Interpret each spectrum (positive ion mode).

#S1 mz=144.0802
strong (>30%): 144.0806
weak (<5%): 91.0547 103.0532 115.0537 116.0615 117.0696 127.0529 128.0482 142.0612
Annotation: C10H9N, [M+H]+: 2-Methylquinoline or an isomer (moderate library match). Cc1ccc2ccccc2n1. Eluted at 1.4 min.
Peaks:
144.0806 C10H10N+ precursor
128.0482 C9H6N+
127.0529 C10H7+
117.0696 C9H9+
115.0537 C9H7+
103.0532 C8H7+
91.0547 C7H7+

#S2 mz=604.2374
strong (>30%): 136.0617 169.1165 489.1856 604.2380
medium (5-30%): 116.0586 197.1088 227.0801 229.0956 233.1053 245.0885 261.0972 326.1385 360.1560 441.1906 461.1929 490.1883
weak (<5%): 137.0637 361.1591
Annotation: Formula C30H28F3N9O2 ([M+H]+), rings plus double bonds: 20. No structure assigned. Eluted at 2.4 min.

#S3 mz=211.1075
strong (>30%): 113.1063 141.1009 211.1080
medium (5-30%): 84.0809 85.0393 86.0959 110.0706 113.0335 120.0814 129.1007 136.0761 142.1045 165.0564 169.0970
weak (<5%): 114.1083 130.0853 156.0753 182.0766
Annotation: Composition C10H15N2O3+; not identified further. Eluted at 0.7 min.
Structure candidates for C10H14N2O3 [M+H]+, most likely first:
1-acetyl-3-(2-methylpropylidene)piperazine-2,5-dione, CC(=O)N1CC(=O)NC(=CC(C)C)C1=O 15%
none of these 85%
Peaks:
211.1080 C10H15N2O3+ precursor
169.0970 C8H13N2O2+
141.1009 C7H13N2O+
136.0761 C8H10NO+
130.0853 C6H12NO2+
129.1007 C6H13N2O+
113.1063 C6H13N2+
113.0335 C4H5N2O2+
86.0959 C5H12N+
85.0393 C3H5N2O+
84.0809 C5H10N+

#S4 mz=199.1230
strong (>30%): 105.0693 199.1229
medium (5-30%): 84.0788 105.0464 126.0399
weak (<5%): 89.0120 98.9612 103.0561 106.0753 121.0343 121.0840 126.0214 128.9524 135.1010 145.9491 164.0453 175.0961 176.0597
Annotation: Ion C13H15N2+, likely [M+H]+ of C13H14N2; structure open. Eluted at 1.3 min.
Structure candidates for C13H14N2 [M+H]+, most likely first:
1-[(3-methylphenyl)methyl]pyridin-4-imine, Cc1cccc(Cn2ccc(=N)cc2)c1 5%
1-[(2-methylphenyl)methyl]pyridin-4-imine, Cc1ccccc1Cn1ccc(=N)cc1 4%
N-(2-ethylphenyl)-1-(1H-pyrrol-2-yl)methanimine, CCc1ccccc1N=Cc1ccc[nH]1 3%
none of these 88%
Peaks:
199.1229 C13H15N2+ precursor
105.0693 C8H9+

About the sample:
Study organism: Homo sapiens
Mass spectrometer: maXis
Extract: SPE, 100% methanol elution
Method: C18 reverse phase, positive ESI, maXis Impact HD
Strain: Staphylococcus warneri SK66
Medium: tryptic soy broth
Material: culture supernatant
Setting: aerobic
Project: HMP cultures full set
